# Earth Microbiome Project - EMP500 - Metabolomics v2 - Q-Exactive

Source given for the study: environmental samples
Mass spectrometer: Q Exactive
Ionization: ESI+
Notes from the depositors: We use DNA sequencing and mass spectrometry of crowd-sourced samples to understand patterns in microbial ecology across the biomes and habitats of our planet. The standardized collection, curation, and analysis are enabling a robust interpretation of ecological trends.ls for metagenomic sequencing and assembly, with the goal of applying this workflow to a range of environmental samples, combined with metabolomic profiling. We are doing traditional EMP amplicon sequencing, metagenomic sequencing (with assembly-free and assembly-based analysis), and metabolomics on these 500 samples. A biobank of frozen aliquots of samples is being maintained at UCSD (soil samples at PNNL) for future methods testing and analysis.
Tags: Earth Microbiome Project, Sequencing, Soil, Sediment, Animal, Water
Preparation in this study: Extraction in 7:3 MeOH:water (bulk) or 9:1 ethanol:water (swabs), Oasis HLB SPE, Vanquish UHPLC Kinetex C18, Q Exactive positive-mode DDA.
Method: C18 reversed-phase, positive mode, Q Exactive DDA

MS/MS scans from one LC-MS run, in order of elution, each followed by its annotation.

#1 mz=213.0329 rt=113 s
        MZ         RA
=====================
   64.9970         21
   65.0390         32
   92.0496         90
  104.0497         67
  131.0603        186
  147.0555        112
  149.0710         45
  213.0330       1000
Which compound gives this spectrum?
Likely formula C8H8N2O3S ([M+H]+, ion C8H9N2O3S+).
Candidates for C8H8N2O3S [M+H]+, with the chance of each: 1-methylbenzimidazole-2-sulfonic acid, Cn1c(S(=O)(=O)O)nc2ccccc21, p=27%; 6-methyl-1H-benzimidazole-2-sulfonic acid, Cc1ccc2nc(S(=O)(=O)O)[nH]c2c1, p=12%; something else, p=61%
Peaks: 65.0390: C5H5+ (C3H4N2O3S lost); 92.0496: C6H6N+ (C2H3NO3S lost); 104.0497: C7H6N+ (CH3NO3S lost); 131.0603: C8H7N2+ (H2O3S lost); 147.0555: C8H7N2O+ (H2O2S lost); 149.0710: C8H9N2O+ (O2S lost); 213.0330: C8H9N2O3S+ (precursor)

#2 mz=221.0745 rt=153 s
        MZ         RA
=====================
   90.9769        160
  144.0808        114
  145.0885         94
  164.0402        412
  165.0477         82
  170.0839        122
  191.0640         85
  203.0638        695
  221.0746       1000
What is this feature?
Likely formula C11H12N2OS ([M+H]+, ion C11H13N2OS+).
Peaks: 144.0808: C10H10N+ (CH3NOS lost); 145.0885: C10H11N+•; 164.0402: C8H8N2S+•; 165.0477: C8H9N2S+ (C3H4O lost); 170.0839: C11H10N2+•; 191.0640: C10H11N2S+ (CH2O lost); 203.0638: C11H11N2S+ (H2O lost); 221.0746: C11H13N2OS+ (precursor)

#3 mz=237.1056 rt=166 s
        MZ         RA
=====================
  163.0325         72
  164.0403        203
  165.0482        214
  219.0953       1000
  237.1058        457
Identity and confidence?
Likely formula C12H16N2OS ([M+H]+, ion C12H17N2OS+).
Candidates for C12H16N2OS [M+H]+, with the chance of each: Cc1ccc2nc(SCC(C)(C)O)[nH]c2c1, p=21%; 2-methyl-1-(1-methylbenzimidazol-2-yl)sulfanylpropan-2-ol, Cn1c(SCC(C)(C)O)nc2ccccc21, p=9%; something else, p=70%
Peaks: 163.0325: C8H7N2S+ (C4H10O lost); 164.0403: C8H8N2S+•; 165.0482: C8H9N2S+ (C4H8O lost); 219.0953: C12H15N2S+ (H2O lost); 237.1058: C12H17N2OS+ (precursor)

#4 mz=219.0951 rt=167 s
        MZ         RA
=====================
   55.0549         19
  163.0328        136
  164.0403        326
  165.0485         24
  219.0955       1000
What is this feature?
Likely formula C12H14N2S ([M+H]+, ion C12H15N2S+).
Peaks: 55.0549: C4H7+ (C8H8N2S lost); 163.0328: C8H7N2S+ (C4H8 lost); 164.0403: C8H8N2S+•; 165.0485: C8H9N2S+ (C4H6 lost); 219.0955: C12H15N2S+ (precursor)

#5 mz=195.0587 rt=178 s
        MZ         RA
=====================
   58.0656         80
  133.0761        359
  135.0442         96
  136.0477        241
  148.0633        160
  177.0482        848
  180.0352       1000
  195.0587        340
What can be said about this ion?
Likely formula C9H10N2OS ([M+H]+, ion C9H11N2OS+).
Peaks: 58.0656: C3H8N+ (C6H3NOS lost); 133.0761: C8H9N2+ (CH2OS lost); 148.0633: C8H8N2O+•; 177.0482: C9H9N2S+ (H2O lost); 180.0352: C8H8N2OS+•; 195.0587: C9H11N2OS+ (precursor)

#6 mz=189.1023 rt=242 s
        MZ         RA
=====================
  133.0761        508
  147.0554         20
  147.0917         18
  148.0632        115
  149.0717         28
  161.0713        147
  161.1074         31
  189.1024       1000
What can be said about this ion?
Likely formula C11H12N2O ([M+H]+, ion C11H13N2O+).
Candidates for C11H12N2O [M+H]+, with the chance of each: 1-methyl-3-prop-2-enylbenzimidazol-2-one, C=CCn1c(=O)n(C)c2ccccc21, p=10%; something else, p=90%
Peaks: 133.0761: C8H9N2+ (C3H4O lost); 147.0554: C8H7N2O+ (C3H6 lost); 148.0632: C8H8N2O+•; 149.0717: C8H9N2O+ (C3H4 lost); 161.0713: C9H9N2O+ (C2H4 lost); 161.1074: C10H13N2+ (CO lost); 189.1024: C11H13N2O+ (precursor)

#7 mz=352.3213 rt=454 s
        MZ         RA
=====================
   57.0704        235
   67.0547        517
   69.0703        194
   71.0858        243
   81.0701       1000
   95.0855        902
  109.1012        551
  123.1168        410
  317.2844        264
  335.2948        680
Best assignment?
Likely formula C22H38O2 ([M+NH4]+, ion C22H42NO2+). Class: Fatty Acyls.
Peaks: 57.0704: C4H9+; 67.0547: C5H7+; 69.0703: C5H9+; 71.0858: C5H11+; 81.0701: C6H9+; 95.0855: C7H11+; 109.1012: C8H13+; 123.1168: C9H15+; 317.2844: C22H37O+ (H2O + NH3 lost); 335.2948: C22H39O2+ (NH3 lost)
